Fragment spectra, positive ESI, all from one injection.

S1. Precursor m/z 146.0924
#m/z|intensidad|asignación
87.044|100|C4H7O2+
146.092|74|C5H12N3O2+ precursor
86.060|26|C4H8NO+
104.071|12|C4H10NO2+
128.082|10|C5H10N3O+
60.056|10|
84.081|7|
60.081|6|C3H10N+
100.076|4|
130.086|4|
Call: [M+H]+, C5H11N3O2, NC(N)=NCCCC(=O)O, 4-guanidinobutanoic acid [level 2]. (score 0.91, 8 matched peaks). RT 0.3 min.

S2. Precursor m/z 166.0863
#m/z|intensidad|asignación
120.081|100|C8H10N+
84.960|18|
166.086|16|C9H12NO2+ precursor
121.084|6|
74.024|4|
102.970|4|
131.049|4|C9H7O+
118.086|3|
123.044|3|
109.028|3|
Call: Level 3: C9H11NO2 | [M+H]+ | Phenylalanine or isomer | NC(Cc1ccccc1)C(=O)O. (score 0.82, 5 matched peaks). RT 0.3 min.

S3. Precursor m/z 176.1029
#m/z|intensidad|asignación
159.076|100|C6H11N2O3+
113.071|41|C5H9N2O+
70.065|41|C4H8N+
130.050|38|
84.044|22|
141.091|20|
97.065|20|
116.071|19|C5H10NO2+
130.086|16|
115.087|15|C5H11N2O+
Call: Level 3: C6H13N3O3 | [M+H]+ | Citrulline or isomer | NC(=O)NCCCC(N)C(=O)O. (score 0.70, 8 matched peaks). RT 0.4 min.

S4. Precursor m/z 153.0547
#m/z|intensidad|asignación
111.044|100|C6H7O2+
125.060|93|C7H9O2+
153.054|56|C8H9O3+ precursor
95.049|38|C6H7O+
97.008|36|
93.033|13|C6H5O+
111.080|13|
107.085|12|
107.049|12|C7H7O+
93.070|12|
Call: The ion is C8H9O3+. RT 0.4 min.

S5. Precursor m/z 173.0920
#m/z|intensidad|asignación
112.076|100|C6H10NO+
70.065|29|C4H8N+
69.070|22|C5H9+
86.096|22|C5H12N+
130.086|13|C6H12NO2+
113.071|11|C5H9N2O+
84.081|9|C5H10N+
132.102|8|
149.940|7|
67.054|6|C5H7+
Call: The ion is C7H13N2O3+. RT 0.4 min.

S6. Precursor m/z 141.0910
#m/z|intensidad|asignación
97.065|100|C6H9O+
95.085|19|C7H11+
141.091|15|C8H13O2+ precursor
113.964|14|
95.049|13|C6H7O+
131.974|10|
81.070|10|C6H9+
124.076|9|
114.091|7|
123.080|7|C8H11O+
Call: The ion is C8H13O2+. RT 0.4 min.

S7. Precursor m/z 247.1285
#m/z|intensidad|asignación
112.076|100|C6H10NO+
169.086|65|C9H13O3+
72.081|55|C4H10N+
118.086|54|C5H12NO2+
84.044|23|C4H6NO+
184.097|23|C9H14NO3+
215.089|19|
130.050|16|C5H8NO3+
229.120|15|
230.102|15|C10H16NO5+
Call: Ion C10H19N2O5+, likely [M+H]+ of C10H18N2O5; structure open. RT 0.4 min.
Chance of each structure for C10H18N2O5 [M+H]+: 10% gamma-glutamylvaline, CC(C)C(NC(=O)CCC(N)C(=O)O)C(=O)O; 90% something else

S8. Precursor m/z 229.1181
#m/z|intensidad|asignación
169.086|100|C9H13O3+
151.075|38|C9H11O2+
183.113|37|C9H15N2O2+
72.081|27|C4H10N+
84.044|26|C4H6NO+
118.086|23|C5H12NO2+
70.065|21|C4H8N+
61.040|18|
142.086|15|C7H12NO2+
125.060|13|C7H9O2+
Call: The ion is C10H17N2O4+. RT 0.5 min.

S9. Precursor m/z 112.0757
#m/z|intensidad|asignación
112.076|100|C6H10NO+ precursor
67.054|73|C5H7+
69.070|61|C5H9+
70.065|58|C4H8N+
84.081|54|C5H10N+
69.034|45|C4H5O+
95.049|25|C6H7O+
71.049|18|C4H7O+
94.065|14|C6H8N+
96.044|13|C5H6NO+
Call: The ion is C6H10NO+. May be an in-source fragment. RT 0.5 min.

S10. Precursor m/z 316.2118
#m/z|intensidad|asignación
316.212|100|C16H30NO5+ precursor
102.091|61|C5H12NO+
216.123|45|C10H18NO4+
123.117|14|C9H15+
176.092|11|C7H14NO4+
159.065|8|C7H11O4+
149.060|8|C9H9O2+
150.063|7|
218.995|6|
275.021|5|
Call: Ion C16H30NO5+, likely [M+H]+ of C16H29NO5; structure open. RT 0.5 min.
Chance of each structure for C16H29NO5 [M+H]+: 49% COC(=O)CCC(=O)OCCN1C(C)(C)CC(O)CC1(C)C; 6% C=C(CC(=O)OC)OOCCN1C(C)(C)CC(O)CC1(C)C; 3% COC(=O)CCC(=O)OCCN1C(C)(C)CCC(O)C1(C)C; 42% something else

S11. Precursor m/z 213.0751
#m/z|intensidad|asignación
89.060|100|C4H9O2+
195.123|75|
133.086|47|
152.107|45|
153.091|41|
125.060|40|C7H9O2+
85.065|32|C5H9O+
213.073|30|C10H13O5+ precursor
151.039|26|C8H7O3+
153.054|26|C8H9O3+
Call: Ion C10H13O5+, likely [M+H]+ of C10H12O5; structure open. RT 0.5 min.

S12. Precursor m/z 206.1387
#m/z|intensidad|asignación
76.076|100|C3H10NO+
206.138|98|C9H20NO4+ precursor
188.128|37|C9H18NO3+
102.055|25|C4H8NO2+
170.117|17|C9H16NO2+
188.071|11|
58.065|11|C3H8N+
74.024|9|C2H4NO2+
189.074|7|
146.060|7|
Call: Level 2: Dexpanthenol | C9H19NO4 | [M+H]+ | N(CCCO)C(=O)C(O)C(C)(C)CO. RT 0.5 min.

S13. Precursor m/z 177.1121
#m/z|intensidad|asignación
141.091|100|C8H13O2+
97.065|90|C6H9O+
89.060|12|C4H9O2+
123.080|11|C8H11O+
95.085|7|C7H11+
81.070|7|C6H9+
142.094|7|
119.049|6|
98.068|4|
159.078|2|
Call: The ion is C8H17O4+. RT 0.5 min.

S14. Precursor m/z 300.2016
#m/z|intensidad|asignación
89.060|100|C4H9O2+
283.175|60|C12H27O7+
133.086|57|C6H13O3+
177.112|19|
87.044|5|C4H7O2+
284.178|5|
239.149|4|C10H23O6+
195.123|4|
107.070|4|
260.021|2|
Call: [M+NH4]+ of C12H26O7: Hexaethylene glycol, OCCOCCOCCOCCOCCOCCO. RT 0.6 min.
Chance of each structure for C12H26O7 [M+NH4]+: 94% Hexaethylene glycol, OCCOCCOCCOCCOCCOCCO; 6% something else

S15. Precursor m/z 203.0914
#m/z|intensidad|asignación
111.044|100|C6H7O2+
203.091|83|C9H15O5+ precursor
129.054|81|C6H9O3+
101.060|73|C5H9O2+
147.065|29|C6H11O4+
83.049|24|C5H7O+
57.034|18|C3H5O+
55.055|17|C4H7+
123.080|8|C8H11O+
157.086|6|C8H13O3+
Call: Ion C9H15O5+, likely [M+H]+ of C9H14O5; structure open. RT 0.6 min.
Chance of each structure: 9% 6-(2,3-dihydroxypropoxy)-6-oxohexanoic acid, O=C(O)CCCCC(=O)OCC(O)CO as [M+H-H2O]+; 3% 6-(oxiran-2-ylmethoxy)-6-oxohexanoic acid, O=C(O)CCCCC(=O)OCC1CO1 as [M+H]+; 3% O=C1CCCCC(=O)OCC(O)CO1 as [M+H]+ (in silico); 85% something else

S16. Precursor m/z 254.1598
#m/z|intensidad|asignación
103.039|100|C4H7O3+
89.060|71|C4H9O2+
87.044|67|C4H7O2+
209.102|64|C8H17O6+
149.023|58|
106.050|49|
133.086|43|C6H13O3+
163.097|32|C7H15O4+
235.107|31|
60.045|29|
Call: The ion is C10H24NO6+. RT 0.6 min.

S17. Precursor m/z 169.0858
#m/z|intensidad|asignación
141.055|100|C7H9O3+
123.080|41|C8H11O+
151.075|38|C9H11O2+
109.028|36|C6H5O2+
109.065|30|C7H9O+
125.060|30|C7H9O2+
133.065|26|C9H9O+
95.085|23|C7H11+
146.961|19|
81.070|19|C6H9+
Call: The ion is C9H13O3+. RT 0.6 min.

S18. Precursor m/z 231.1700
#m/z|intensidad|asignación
114.091|100|C6H12NO+
72.081|53|C4H10N+
86.096|51|C5H12N+
231.170|41|C11H23N2O3+ precursor
209.040|40|
85.028|38|C4H5O2+
97.065|34|C6H9O+
213.160|33|C11H21N2O2+
86.060|28|C4H8NO+
214.144|27|C11H20NO3+
Call: Ion C11H23N2O3+, likely [M+H]+ of C11H22N2O3; structure open. RT 0.6 min.

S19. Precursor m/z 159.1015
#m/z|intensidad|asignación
97.065|100|C6H9O+
141.091|65|C8H13O2+
95.085|18|C7H11+
113.060|14|C6H9O2+
81.070|12|C6H9+
123.080|12|C8H11O+
113.964|8|
99.080|8|C6H11O+
71.049|8|C4H7O+
114.091|7|
Call: Ion C8H15O3+, likely [M+H]+ of C8H14O3; structure open. RT 0.6 min.

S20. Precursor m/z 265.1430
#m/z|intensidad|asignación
265.145|100|C15H21O4+ precursor
175.075|54|C11H11O2+
135.080|50|C9H11O+
247.133|50|C15H19O3+
209.040|48|
203.107|42|C13H15O2+
187.112|40|C13H15O+
165.091|39|C10H13O2+
95.049|38|C6H7O+
159.116|34|C12H15+
Call: The ion is C15H21O4+. RT 0.6 min.

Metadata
MS platform: Q Exactive
Run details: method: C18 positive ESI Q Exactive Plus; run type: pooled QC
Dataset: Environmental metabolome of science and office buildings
Keywords: built environment
Repository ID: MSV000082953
